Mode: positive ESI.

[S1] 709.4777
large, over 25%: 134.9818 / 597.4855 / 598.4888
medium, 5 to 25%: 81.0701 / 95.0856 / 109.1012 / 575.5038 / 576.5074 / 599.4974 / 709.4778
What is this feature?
Ion C38H71NaO8P+, likely [M+Na]+ of C38H71O8P; structure open. Confidence 0.95. RT 6.3 min.
Assigned peaks: 81.0701: C6H9+; 95.0856: C7H11+; 109.1012: C8H13+; 134.9818: CH5NaO4P+; 709.4778: C38H71NaO8P+ precursor
Possible structures for C38H71O8P [M+Na]+ (probability): CCCCCC=CCC=CCCCCCCCC(=O)OC(COC(=O)CCCCCCCCCCCCCCC)COP(=O)(O)OC, p=0.30; CCCCCC=CCC=CCCCCCCCC(=O)OCC(COP(=O)(O)OC)OC(=O)CCCCCCCCCCCCCCC (in silico), p=0.05; CCCCCCC=CCC=CCCCCCCCC(=O)OC(COC(=O)CCCCCCCCCCCCCC)COP(=O)(O)OC, p=0.04; CCCCCC=CCC=CCCCCCCCCCC(=O)OC(COC(=O)CCCCCCCCCCCCC)COP(=O)(O)OC, p=0.03; other, p=0.58

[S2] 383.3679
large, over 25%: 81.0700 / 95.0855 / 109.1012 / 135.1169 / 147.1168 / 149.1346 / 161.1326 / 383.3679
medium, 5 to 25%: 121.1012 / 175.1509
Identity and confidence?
Ion formula C28H47+; adduct and structure open. Class: Steroids and steroid derivatives. Confidence 1.00. RT 6.4 min.
Assigned peaks: 81.0700: C6H9+; 95.0855: C7H11+; 109.1012: C8H13+; 121.1012: C9H13+; 135.1169: C10H15+; 147.1168: C11H15+; 161.1326: C12H17+; 383.3679: C28H47+ precursor
Possible structures (probability): Campesterol, CC(C)C(C)CCC(C)C1CCC2C3CC=C4CC(O)CCC4(C)C3CCC12C as [M+H-H2O]+, p=0.26; 6alpha-hydroxycampestanol, CC(C)C(C)CCC(C)C1CCC2C3CC(O)C4CC(O)CCC4(C)C3CCC12C as [M+H-2H2O]+, p=0.04; other, p=0.70

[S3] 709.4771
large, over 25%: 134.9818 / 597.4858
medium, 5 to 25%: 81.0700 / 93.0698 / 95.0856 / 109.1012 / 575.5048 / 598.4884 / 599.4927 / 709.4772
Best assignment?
Ion C38H71NaO8P+, likely [M+Na]+ of C38H71O8P; structure open. Confidence 0.95. RT 6.4 min.
Assigned peaks: 81.0700: C6H9+; 93.0698: C7H9+; 95.0856: C7H11+; 109.1012: C8H13+; 134.9818: CH5NaO4P+; 575.5048: C37H67O4+; 709.4772: C38H71NaO8P+ precursor
Possible structures for C38H71O8P [M+Na]+ (probability): CCCCCC=CCC=CCCCCCCCC(=O)OC(COC(=O)CCCCCCCCCCCCCCC)COP(=O)(O)OC, p=0.30; CCCCCC=CCC=CCCCCCCCC(=O)OCC(COP(=O)(O)OC)OC(=O)CCCCCCCCCCCCCCC (in silico), p=0.05; CCCCCCC=CCC=CCCCCCCCC(=O)OC(COC(=O)CCCCCCCCCCCCCC)COP(=O)(O)OC, p=0.04; CCCCCC=CCC=CCCCCCCCCCC(=O)OC(COC(=O)CCCCCCCCCCCCC)COP(=O)(O)OC, p=0.03; other, p=0.58

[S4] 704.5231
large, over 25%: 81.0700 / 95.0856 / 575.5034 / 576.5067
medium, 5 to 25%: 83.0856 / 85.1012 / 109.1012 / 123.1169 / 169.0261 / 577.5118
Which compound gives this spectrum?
Ion formula C38H75NO8P+; adduct and structure open. Confidence 1.00. RT 6.5 min.
Assigned peaks: 81.0700: C6H9+; 83.0856: C6H11+; 85.1012: C6H13+; 95.0856: C7H11+; 109.1012: C8H13+; 123.1169: C9H15+; 169.0261: C4H10O5P+; 575.5034: C37H67O4+

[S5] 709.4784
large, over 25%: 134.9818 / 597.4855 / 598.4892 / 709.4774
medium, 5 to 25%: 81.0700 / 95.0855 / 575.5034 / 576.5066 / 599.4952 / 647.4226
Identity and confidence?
Ion C38H71NaO8P+, likely [M+Na]+ of C38H71O8P; structure open. Confidence 0.95. RT 6.5 min.
Assigned peaks: 81.0700: C6H9+; 95.0855: C7H11+; 134.9818: CH5NaO4P+; 709.4774: C38H71NaO8P+ precursor
Possible structures for C38H71O8P [M+Na]+ (probability): CCCCCC=CCC=CCCCCCCCC(=O)OC(COC(=O)CCCCCCCCCCCCCCC)COP(=O)(O)OC, p=0.30; CCCCCC=CCC=CCCCCCCCC(=O)OCC(COP(=O)(O)OC)OC(=O)CCCCCCCCCCCCCCC (in silico), p=0.05; CCCCCCC=CCC=CCCCCCCCC(=O)OC(COC(=O)CCCCCCCCCCCCCC)COP(=O)(O)OC, p=0.04; CCCCCC=CCC=CCCCCCCCCCC(=O)OC(COC(=O)CCCCCCCCCCCCC)COP(=O)(O)OC, p=0.03; other, p=0.58

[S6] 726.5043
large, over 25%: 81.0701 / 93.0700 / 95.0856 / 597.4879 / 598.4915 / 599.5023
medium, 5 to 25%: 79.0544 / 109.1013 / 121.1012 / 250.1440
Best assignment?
Ion formula C38H74NNaO8P+; adduct and structure open. Another ion of the same compound would help confirm this. Confidence 0.96. RT 6.6 min.
Assigned peaks: 79.0544: C6H7+; 81.0701: C6H9+; 93.0700: C7H9+; 95.0856: C7H11+; 109.1013: C8H13+; 121.1012: C9H13+; 250.1440: C14H20NO3+; 598.4915: C33H70NNaO4P+; 599.5023: C37H68NaO4+

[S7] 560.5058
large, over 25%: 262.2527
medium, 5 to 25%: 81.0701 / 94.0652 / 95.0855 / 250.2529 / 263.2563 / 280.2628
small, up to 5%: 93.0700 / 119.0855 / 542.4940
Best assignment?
Ion C36H66NO3+, likely [M+H]+ of C36H65NO3; structure open. Confidence 0.92. RT 6.6 min.
Assigned peaks: 81.0701: C6H9+; 94.0652: C6H8N+; 95.0855: C7H11+; 250.2529: C17H32N+; 262.2527: C18H32N+; 280.2628: C18H34NO+; 542.4940: C36H64NO2+ loss of H2O

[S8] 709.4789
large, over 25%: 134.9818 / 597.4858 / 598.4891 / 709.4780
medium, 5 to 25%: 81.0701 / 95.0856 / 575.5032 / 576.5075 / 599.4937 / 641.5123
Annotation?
Ion C38H71NaO8P+, likely [M+Na]+ of C38H71O8P; structure open. Confidence 0.96. RT 6.6 min.
Assigned peaks: 81.0701: C6H9+; 95.0856: C7H11+; 134.9818: CH5NaO4P+; 709.4780: C38H71NaO8P+ precursor
Possible structures for C38H71O8P [M+Na]+ (probability): CCCCCC=CCC=CCCCCCCCC(=O)OC(COC(=O)CCCCCCCCCCCCCCC)COP(=O)(O)OC, p=0.30; CCCCCC=CCC=CCCCCCCCC(=O)OCC(COP(=O)(O)OC)OC(=O)CCCCCCCCCCCCCCC (in silico), p=0.05; CCCCCCC=CCC=CCCCCCCCC(=O)OC(COC(=O)CCCCCCCCCCCCCC)COP(=O)(O)OC, p=0.04; CCCCCC=CCC=CCCCCCCCCCC(=O)OC(COC(=O)CCCCCCCCCCCCC)COP(=O)(O)OC, p=0.03; other, p=0.58

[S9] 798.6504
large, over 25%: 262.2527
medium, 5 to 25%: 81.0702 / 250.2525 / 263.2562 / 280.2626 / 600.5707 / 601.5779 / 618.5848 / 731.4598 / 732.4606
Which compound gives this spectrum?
Ion C46H88NO9+, likely [M+H]+ of C46H87NO9; structure open. Confidence 0.94. RT 6.7 min.
Assigned peaks: 81.0702: C6H9+; 250.2525: C17H32N+; 262.2527: C18H32N+; 280.2626: C18H34NO+; 600.5707: C40H74NO2+; 601.5779: C37H77O5+; 618.5848: C40H76NO3+

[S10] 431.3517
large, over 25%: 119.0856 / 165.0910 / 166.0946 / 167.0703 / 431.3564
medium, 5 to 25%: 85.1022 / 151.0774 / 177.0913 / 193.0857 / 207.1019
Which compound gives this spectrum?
Ion formula C28H47O3+; adduct and structure open. Confidence 0.93. RT 6.7 min.
Assigned peaks: 85.1022: C6H13+; 119.0856: C9H11+; 165.0910: C10H13O2+; 167.0703: C9H11O3+; 177.0913: C11H13O2+; 193.0857: C11H13O3+; 207.1019: C12H15O3+; 431.3564: C28H47O3+ precursor
Possible structures for C28H46O3 [M+H]+ (probability): CC(=CCC1=C(O)C(C)=C(C)C(=O)C1=O)CCCC(C)CCCC(C)CCCC(C)C, p=0.12; CC1=C(C)C2=C(CCC(C)(CCCC(C)CCCC(C)CCCC(C)C)O2)C(=O)C1=O, p=0.03; Cc1c(O)cc2c(c1C)OC(C)(CCCC(C)CCCC(C)CCCC(C)C)CC2=O, p=0.03; other, p=0.82

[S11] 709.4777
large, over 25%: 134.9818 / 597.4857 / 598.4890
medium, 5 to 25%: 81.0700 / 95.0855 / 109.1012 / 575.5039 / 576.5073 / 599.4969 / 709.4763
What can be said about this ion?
Ion C38H71NaO8P+, likely [M+Na]+ of C38H71O8P; structure open. Confidence 0.96. RT 6.7 min.
Assigned peaks: 81.0700: C6H9+; 95.0855: C7H11+; 109.1012: C8H13+; 134.9818: CH5NaO4P+; 709.4763: C38H71NaO8P+ precursor
Possible structures for C38H71O8P [M+Na]+ (probability): CCCCCC=CCC=CCCCCCCCC(=O)OC(COC(=O)CCCCCCCCCCCCCCC)COP(=O)(O)OC, p=0.30; CCCCCC=CCC=CCCCCCCCC(=O)OCC(COP(=O)(O)OC)OC(=O)CCCCCCCCCCCCCCC (in silico), p=0.05; CCCCCCC=CCC=CCCCCCCCC(=O)OC(COC(=O)CCCCCCCCCCCCCC)COP(=O)(O)OC, p=0.04; CCCCCC=CCC=CCCCCCCCCCC(=O)OC(COC(=O)CCCCCCCCCCCCC)COP(=O)(O)OC, p=0.03; other, p=0.58

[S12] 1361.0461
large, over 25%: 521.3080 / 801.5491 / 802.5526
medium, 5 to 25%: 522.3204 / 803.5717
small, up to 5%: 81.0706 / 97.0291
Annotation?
Unassigned. RT 6.8 min.

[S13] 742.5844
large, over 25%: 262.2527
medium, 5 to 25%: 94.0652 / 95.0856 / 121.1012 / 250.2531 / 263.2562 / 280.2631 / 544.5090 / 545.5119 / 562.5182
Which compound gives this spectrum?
[M+H]+ of HexCer 36:2;O3, C42H79NO9. Confidence 0.97. RT 6.8 min.
Assigned peaks: 94.0652: C6H8N+; 95.0856: C7H11+; 121.1012: C9H13+; 250.2531: C17H32N+; 262.2527: C18H32N+; 280.2631: C18H34NO+; 544.5090: C36H66NO2+; 545.5119: C33H69O5+; 562.5182: C36H68NO3+

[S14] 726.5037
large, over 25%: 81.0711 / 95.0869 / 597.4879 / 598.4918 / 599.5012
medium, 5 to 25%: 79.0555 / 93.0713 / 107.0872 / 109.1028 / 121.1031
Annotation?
Ion formula C38H74NNaO8P+; adduct and structure open. Another ion of the same compound would help confirm this. Confidence 0.94. RT 6.8 min.
Assigned peaks: 598.4918: C33H70NNaO4P+; 599.5012: C37H68NaO4+

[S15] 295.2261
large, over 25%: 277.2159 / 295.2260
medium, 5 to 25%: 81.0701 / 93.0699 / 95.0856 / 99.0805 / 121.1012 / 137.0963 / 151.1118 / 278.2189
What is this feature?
Ion formula C18H31O3+; adduct and structure open. Confidence 1.00. RT 6.8 min.
Assigned peaks: 81.0701: C6H9+; 93.0699: C7H9+; 95.0856: C7H11+; 99.0805: C6H11O+; 121.1012: C9H13+; 137.0963: C9H13O+; 151.1118: C10H15O+; 277.2159: C18H29O2+ loss of H2O; 295.2260: C18H31O3+ precursor

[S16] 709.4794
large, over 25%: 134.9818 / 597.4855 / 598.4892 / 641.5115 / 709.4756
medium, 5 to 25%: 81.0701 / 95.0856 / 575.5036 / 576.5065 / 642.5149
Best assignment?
CCCCCC=CCC=CCCCCCCCC(=O)OC(COC(=O)CCCCCCCCCCCCCCC)COP(=O)(O)OC or a close isomer (C38H71O8P, [M+Na]+). Confidence 0.91. RT 6.9 min.
Assigned peaks: 81.0701: C6H9+; 95.0856: C7H11+; 134.9818: CH5NaO4P+; 709.4756: C38H71NaO8P+ precursor
Possible structures for C38H71O8P [M+Na]+ (probability): CCCCCC=CCC=CCCCCCCCC(=O)OC(COC(=O)CCCCCCCCCCCCCCC)COP(=O)(O)OC, p=0.13; CCCCCC=CCC=CCCCCCCCCCC(=O)OC(COC(=O)CCCCCCCCCCCCC)COP(=O)(O)OC, p=0.04; CCCCCCC=CCC=CCCCCCCCC(=O)OC(COC(=O)CCCCCCCCCCCCCC)COP(=O)(O)OC, p=0.04; other, p=0.79

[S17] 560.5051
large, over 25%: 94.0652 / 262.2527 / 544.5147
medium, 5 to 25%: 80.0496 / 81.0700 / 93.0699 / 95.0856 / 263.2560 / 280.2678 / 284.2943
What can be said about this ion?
Ion C36H66NO3+, likely [M+H]+ of C36H65NO3; structure open. Confidence 0.91. RT 6.9 min.
Assigned peaks: 80.0496: C5H6N+; 81.0700: C6H9+; 93.0699: C7H9+; 94.0652: C6H8N+; 95.0856: C7H11+; 262.2527: C18H32N+; 284.2943: C18H38NO+

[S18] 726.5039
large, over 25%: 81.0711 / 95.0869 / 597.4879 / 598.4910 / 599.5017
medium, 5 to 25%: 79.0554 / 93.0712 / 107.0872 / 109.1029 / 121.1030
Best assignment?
Ion formula C38H74NNaO8P+; adduct and structure open. Another ion of the same compound would help confirm this. Confidence 0.95. RT 6.9 min.
Assigned peaks: 598.4910: C33H70NNaO4P+; 599.5017: C37H68NaO4+

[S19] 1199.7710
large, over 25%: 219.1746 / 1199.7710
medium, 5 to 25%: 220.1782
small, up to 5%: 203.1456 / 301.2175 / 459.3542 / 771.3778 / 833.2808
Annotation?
Antioxidant 1010, CC(C)(C)c1cc(CCC(=O)OCC(COC(=O)CCc2cc(C(C)(C)C)c(O)c(C(C)(C)C)c2)(COC(=O)CCc2cc(C(C)(C)C)c(O)c(C(C)(C)C)c2)COC(=O)CCc2cc(C(C)(C)C)c(O)c(C(C)(C)C)c2)cc(C(C)(C)C)c1O; C73H108O12, [M+Na]+. No standard was run. Confidence 0.95. RT 6.9 min.
Assigned peaks: 219.1746: C15H23O+ (piece *Cc1cc(C(C)(C)C)c(O)c(C(C)(C)C)c1); 1199.7710: C73H108NaO12+ precursor
Possible structures for C73H108O12 [M+Na]+ (probability): Antioxidant 1010, CC(C)(C)c1cc(CCC(=O)OCC(COC(=O)CCc2cc(C(C)(C)C)c(O)c(C(C)(C)C)c2)(COC(=O)CCc2cc(C(C)(C)C)c(O)c(C(C)(C)C)c2)COC(=O)CCc2cc(C(C)(C)C)c(O)c(C(C)(C)C)c2)cc(C(C)(C)C)c1O, p=0.95; other, p=0.05

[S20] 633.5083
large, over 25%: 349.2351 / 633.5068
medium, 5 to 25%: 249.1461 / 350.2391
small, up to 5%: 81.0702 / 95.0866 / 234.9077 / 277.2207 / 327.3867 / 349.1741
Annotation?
No confident match or formula. RT 6.9 min.

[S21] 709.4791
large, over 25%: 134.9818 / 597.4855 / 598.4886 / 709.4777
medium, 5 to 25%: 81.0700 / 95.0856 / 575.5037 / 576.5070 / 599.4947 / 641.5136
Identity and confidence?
Ion C38H71NaO8P+, likely [M+Na]+ of C38H71O8P; structure open. Confidence 0.96. RT 6.9 min.
Assigned peaks: 81.0700: C6H9+; 95.0856: C7H11+; 134.9818: CH5NaO4P+; 709.4777: C38H71NaO8P+ precursor
Possible structures for C38H71O8P [M+Na]+ (probability): CCCCCC=CCC=CCCCCCCCC(=O)OC(COC(=O)CCCCCCCCCCCCCCC)COP(=O)(O)OC, p=0.30; CCCCCC=CCC=CCCCCCCCC(=O)OCC(COP(=O)(O)OC)OC(=O)CCCCCCCCCCCCCCC (in silico), p=0.05; CCCCCCC=CCC=CCCCCCCCC(=O)OC(COC(=O)CCCCCCCCCCCCCC)COP(=O)(O)OC, p=0.04; CCCCCC=CCC=CCCCCCCCCCC(=O)OC(COC(=O)CCCCCCCCCCCCC)COP(=O)(O)OC, p=0.03; other, p=0.58

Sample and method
Organism or sample type: Zea mays with Bacillus subtilis
Instrument: Q-Exactive
Preparation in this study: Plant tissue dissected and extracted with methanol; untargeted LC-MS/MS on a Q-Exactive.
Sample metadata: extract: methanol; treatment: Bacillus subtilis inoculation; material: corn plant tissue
Study: Corn-Bacillus Interaction V
MassIVE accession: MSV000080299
